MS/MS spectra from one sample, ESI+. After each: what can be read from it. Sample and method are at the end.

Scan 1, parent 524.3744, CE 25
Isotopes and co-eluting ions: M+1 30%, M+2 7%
86.0973 (51, C5H12N+), 104.1078 (828, C5H14NO+), 116.9366 (45), 184.0744 (999, C5H15NO4P+), 256.9735 (46), 506.3618 (132), 524.3716 (609, C26H55NO7P+ precursor)
Assignment: LPC 18:0, C26H54NO7P, [M+H]+; lysophosphatidylcholine by its class-specific fragments. Branching and the place of the chain on the backbone are not determined. It comes off at 4.2 min.

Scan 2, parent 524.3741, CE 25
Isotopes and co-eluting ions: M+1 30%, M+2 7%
86.0974 (47, C5H12N+), 90.9771 (37), 104.1077 (734, C5H14NO+), 184.0740 (999, C5H15NO4P+), 214.9060 (32), 230.1587 (28), 248.2537 (29), 506.3613 (142), 524.3727 (569, C26H55NO7P+ precursor)
Assignment: [M+H]+ of LPC 18:0, C26H54NO7P (rule-based lipid annotation). It comes off at 4.0 min.

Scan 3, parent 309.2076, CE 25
90.9777 (406), 165.0919 (259, C10H13O2+), 179.1084 (175, C11H15O2+), 193.1235 (237, C12H17O2+), 245.1915 (282, C17H25O+ (CH2O2 + H2O lost)), 273.1858 (368), 277.2184 (420), 291.1972 (999, C18H27O3+ (H2O lost)), 291.2309 (190), 309.2055 (292, C18H29O4+ precursor)
Assignment: The ion is C18H29O4+. It comes off at 4.1 min.

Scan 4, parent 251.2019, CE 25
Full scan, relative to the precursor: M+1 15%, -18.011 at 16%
81.0707 (169, C6H9+), 93.0705 (150, C7H9+), 95.0866 (299, C7H11+), 109.1019 (179, C8H13+), 121.1019 (197, C9H13+), 135.1174 (168, C10H15+), 147.1174 (155, C11H15+), 215.1811 (252, C16H23+ (2 H2O lost)), 233.1917 (312, C16H25O+ (H2O lost)), 251.2015 (999, C16H27O2+ precursor)
Assignment: The ion is C16H27O2+. It comes off at 4.1 min.

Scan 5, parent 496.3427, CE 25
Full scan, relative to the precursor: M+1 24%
89.0607 (103), 104.1079 (682, C5H14NO+), 133.0874 (117), 177.1127 (55), 184.0743 (999, C5H15NO4P+), 283.1769 (92), 313.2739 (54), 374.3923 (51), 478.3312 (159, C24H49NO6P+ (H2O lost)), 496.3412 (391, C24H51NO7P+ precursor)
Assignment: Lipid: LPC 16:0 (C24H50NO7P, [M+H]+). It comes off at 4.1 min.

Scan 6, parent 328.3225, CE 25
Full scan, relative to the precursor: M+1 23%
89.0605 (51), 90.0921 (129, C4H12NO+), 95.0865 (50, C7H11+), 133.0864 (35), 193.0022 (32), 272.2319 (35), 275.2008 (48), 283.2644 (428, C18H35O2+ (C2H7N lost)), 293.2118 (102), 328.3222 (999, C20H42NO2+ precursor)
Assignment: The ion is C20H42NO2+. It comes off at 4.1 min.
Possible structures for C20H41NO2 [M+H]+ (probability): 2-(dimethylamino)ethyl hexadecanoate, CCCCCCCCCCCCCCCC(=O)OCCN(C)C 0.25; 1-(dimethylamino)ethyl hexadecanoate, CCCCCCCCCCCCCCCC(=O)OC(C)N(C)C 0.07; N-ethyl-N-(2-hydroxyethyl)hexadecanamide, CCCCCCCCCCCCCCCC(=O)N(CC)CCO 0.06; something else 0.62

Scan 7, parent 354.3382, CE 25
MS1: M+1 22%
182.9034 (82), 267.8053 (85), 309.2808 (524, C20H37O2+ (C2H7N lost)), 325.8758 (106), 354.3379 (999, C22H44NO2+ precursor)
Assignment: The ion is C22H44NO2+. It comes off at 4.1 min.

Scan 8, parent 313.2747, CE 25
81.0708 (228, C6H9+), 83.0864 (169, C6H11+), 95.0863 (282, C7H11+), 97.1020 (170, C7H13+), 109.1019 (198, C8H13+), 123.1177 (146, C9H15+), 271.2280 (388, C16H31O3+ (C3H6 lost)), 277.2170 (206), 295.2289 (284), 313.2745 (999, C19H37O3+ precursor)
Assignment: The ion is C19H37O3+. May be an in-source fragment. It comes off at 4.1 min.

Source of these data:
Source: Mus musculus
Instrument: Thermo Q Exactive Plus Orbitrap
Treatment: high-fat diet
Material: liver
Time: 16 weeks
Genotype: LBP overexpression knock-in (LBP KI/KI)
Method: positive mode, reversed phase C18
Project: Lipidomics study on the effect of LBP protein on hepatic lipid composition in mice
